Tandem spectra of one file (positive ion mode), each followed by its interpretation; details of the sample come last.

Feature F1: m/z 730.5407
- <15%: 730.539 [C40H77NO8P+ (precursor)],728.563,727.576,668.497,590.539,589.560,589.518 [C38H69O4+ loss of C2H8NO4P],586.526,549.530,339.291 [C21H39O3+],292.102,274.089,185.077,124.999 [C2H6O4P+],86.097
- >50%: 184.074 [C5H15NO4P+]
Annotation: Composition C40H77NO8P+; not identified further. Likely class: Glycerophospholipids. (p = 0.98). Observed at 10.5 min.

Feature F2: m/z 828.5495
- <15%: 770.471 [C42H70NNaO8P+ loss of C4H10],769.477 [C43H71NaO8P+ loss of C3H9N],649.523,645.484,305.978,185.076,146.981,125.000,86.094
- 15-50%: 828.551 [C46H80NNaO8P+ (precursor)]
- >50%: 184.075 [C12H10NO+]
Annotation: Composition C46H80NNaO8P+; not identified further. This ion alone may not settle the call. (p = 0.94). Observed at 10.8 min.

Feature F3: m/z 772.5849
- <15%: 770.591,770.528,769.605,769.536,768.589,768.550,717.828,636.218,630.556,629.553 [C41H73O4+ loss of C2H10NO4P],628.550,627.542,627.502,591.511,505.193,340.172,339.290 [C21H39O3+],334.948,195.004 [C5H8O6P+],186.076,185.072,140.989,136.040,125.002,122.104,106.071
- 15-50%: 772.582 [C43H83NO8P+ (precursor)]
- >50%: 184.074 [C5H15NO4P+]
Annotation: Composition C43H83NO8P+; not identified further. (p = 0.99). Observed at 10.9 min.

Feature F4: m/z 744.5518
- <15%: 742.537,605.539,603.535,602.526,601.521 [C39H69O4+ loss of C2H10NO4P],577.494,313.277,185.076,125.001,86.097
- 15-50%: 744.561
- >50%: 184.074 [C5H15NO4P+]
Annotation: Composition C41H79NO8P+; not identified further. (p = 0.99). Observed at 10.9 min.

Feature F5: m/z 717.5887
- <15%: 575.513,291.223,273.187,244.164,185.077,176.137,175.136,125.000,118.090,117.092
- 15-50%: 717.587 [C40H82N2O6P+ (precursor)]
- >50%: 184.073 [C5H15NO4P+]
Annotation: Lipid: SM 35:1;O2 (C40H81N2O6P, [M+H]+). Observed at 11.1 min.

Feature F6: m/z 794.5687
- <15%: 792.612,792.549,791.630,791.551,791.042,790.559,786.555,783.561,782.579,608.558,607.558,419.256,352.288,233.178,213.046,211.050,186.077,175.127,164.012,146.980,139.147,137.135,133.103,124.999 [C2H6O4P+],117.090 [C6H13O2+],109.103,105.117,86.097
- 15-50%: 794.579,790.623,654.561,653.548 [C43H73O4+ loss of C2H8NO4P],606.555,605.553,185.080
- >50%: 184.075 [C12H10NO+]
Annotation: Composition C45H81NO8P+; not identified further. Likely class: Glycerophospholipids. (p = 0.98). Observed at 12.1 min.

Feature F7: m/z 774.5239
- <15%: 772.618,772.576,771.577,761.583,760.566,721.468,632.572,631.567,597.487,577.524,575.505,475.293,389.305 [C25H41O3+],313.738,293.282,287.183,265.268,261.170 [C13H25O5+],258.166 [C11H25NNaO4+],234.176,233.173,229.142,204.132,203.127 [C10H19O4+],200.123,195.006,185.077,175.135,146.982 [C2H5NaO4P+],133.101,125.003,117.091 [C6H13O2+],86.094,81.032
- 15-50%: 87.045 [C4H7O2+]
- >50%: 184.073
Annotation: Composition C39H78NNaO10P+; not identified further. This ion alone may not settle the call. (p = 0.92). Observed at 12.3 min.

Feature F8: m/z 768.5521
- <15%: 765.494,765.369,764.597,760.618,759.583,758.568,725.477,723.502,631.567 [C41H75O4+ loss of C2H4NO4P],631.067,629.544,628.541,625.521,604.553,603.522,579.531 [C37H71O4+ loss of C6H8NO4P],578.526,577.529,576.503,341.303 [C21H41O3+],330.279,309.187,233.188,203.181,203.124,186.076,185.077,164.011 [C4H7NO4P+],147.116,146.982,145.100 [C11H13+],135.118
- 15-50%: 766.536,627.538 [C41H71O4+ loss of C2H8NO4P]
- >50%: 768.553 [C43H79NO8P+ (precursor)],184.074
Annotation: Composition C43H79NO8P+; not identified further. (p = 0.96). Observed at 12.4 min.

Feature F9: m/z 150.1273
- <15%: 139.999,135.105,133.069,116.047,91.054 [C7H7+ loss of C3H9N]
- >50%: 150.128 [C10H16N+ (precursor)]
Annotation: Composition C10H16N+; not identified further. (p = 0.99). Observed at 14.6 min.

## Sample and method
Mass spectrometer: maXis
Run type: blank
Title: CalTech murine model autism study
